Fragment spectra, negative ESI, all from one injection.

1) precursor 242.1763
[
59.0139 (3) C2H3O2-
181.1599 (28) C12H21O- (CH3NO2 lost)
198.1865 (2) C12H24NO- (CO2 lost)
224.1655 (7) C13H22NO2- (H2O lost)
225.1497 (51) C13H21O3- (NH3 lost)
242.1762 (100) precursor
]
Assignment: Likely formula C13H25NO3 ([M-H]-, ion C13H24NO3-). Likely class: Fatty Acyls. (p = 1.00). It comes off at 2.2 min. CE 77.
Possible structures for C13H25NO3 [M-H]- (probability): 13-amino-13-oxotridecanoic acid, NC(=O)CCCCCCCCCCCC(=O)O (in silico): 0.17 | not listed: 0.83

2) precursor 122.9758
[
64.9703 (2)
79.9574 (91)
94.9809 (45) CH3O3S- (CO lost)
122.9759 (100) precursor
]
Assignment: Likely formula C2H4O4S ([M-H]-, ion C2H3O4S-). Likely class: Organic sulfonic acids and derivatives. (p = 1.00). It comes off at 2.2 min. CE 77.
Possible structures for C2H4O4S [M-H]- (probability): Sulfoacetaldehyde, O=CCS(=O)(=O)O: 0.48 | oxirane-2-sulfonic acid, O=S(=O)(O)C1CO1: 0.04 | not listed: 0.48

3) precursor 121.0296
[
40.0193 (1)
93.0347 (4) C6H5O- (CO lost)
108.0218 (2) C6H4O2-•
121.0296 (100) precursor
]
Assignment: Ion formula C7H5O2-; adduct and structure open. Possibly formed in the source. (p = 1.00). It comes off at 2.2 min. CE 77.

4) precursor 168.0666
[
108.0456 (15) C6H6NO- (C2H4O2 lost)
110.0612 (2)
121.0535 (6)
122.0613 (49) C7H8NO- (CH2O2 lost)
135.0328 (4)
138.0562 (21) C7H8NO2- (CH2O lost)
150.0562 (100) C8H8NO2- (H2O lost)
153.0431 (2)
166.0510 (26)
168.0667 (34) precursor
]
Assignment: [M-H]-, C8H11NO3, Cc1ncc(CO)c(CO)c1O, pyridoxine [level 2]. Class: Organoheterocyclic compounds > Pyridines and derivatives. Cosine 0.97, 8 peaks. It comes off at 2.2 min. CE 77.

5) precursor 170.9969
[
59.0139 (5) C2H3O2-
79.9574 (13)
91.0401 (2)
96.9602 (66) HO4S- (C3H6O2 lost)
170.9970 (100) precursor
]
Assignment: Ion formula C3H7O6S-; adduct and structure open. Likely class: Organic sulfuric acids and derivatives. (p = 1.00). It comes off at 2.2 min. CE 77.

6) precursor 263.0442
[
59.0138 (5) C2H3O2-
61.9885 (12)
79.9575 (9)
80.9654 (7)
111.0201 (100) C4H3N2O2-
121.0298 (6) C7H5O2-
136.0069 (4)
209.9932 (5)
227.0681 (7) C9H11N2O5- (HCl lost)
255.0755 (4)
]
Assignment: Ion formula C9H12ClN2O5-; adduct and structure open. (p = 0.99). It comes off at 2.2 min. CE 77.

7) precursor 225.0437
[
60.9751 (17) CHOS-
61.9885 (3)
76.9700 (9) CHO2S-
79.9576 (2)
87.0088 (6) C3H3O3-
132.9964 (100) C4H5O3S- (C3H8O3 lost)
137.0977 (2)
207.0334 (4) C7H11O5S- (H2O lost)
207.1392 (3)
225.0438 (7) precursor
]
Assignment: Tentative composition C7H13O6S-. (p = 0.84). It comes off at 2.2 min. CE 77.

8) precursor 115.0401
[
41.0033 (10) C2HO- (C3H6O2 lost)
43.0190 (6) C2H3O- (C3H4O2 lost)
44.9982 (6) CHO2- (C4H6O lost)
59.0139 (9) C2H3O2- (C3H4O lost)
71.0139 (64) C3H3O2- (C2H4O lost)
71.0503 (16) C4H7O- (CO2 lost)
87.0089 (5) C3H3O3- (C2H4 lost)
87.0452 (8) C4H7O2- (CO lost)
97.9315 (5)
115.0402 (100) precursor
]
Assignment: Ion formula C5H7O3-; adduct and structure open. (p = 0.98). It comes off at 2.2 min. CE 77.

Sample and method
Organism: Mus musculus
Acquired on: Thermo orbitrap exploris 240
Treatment: unlabeled BCAA
Material: differentiated brown adipocytes
Genotype: control (empty vector)
This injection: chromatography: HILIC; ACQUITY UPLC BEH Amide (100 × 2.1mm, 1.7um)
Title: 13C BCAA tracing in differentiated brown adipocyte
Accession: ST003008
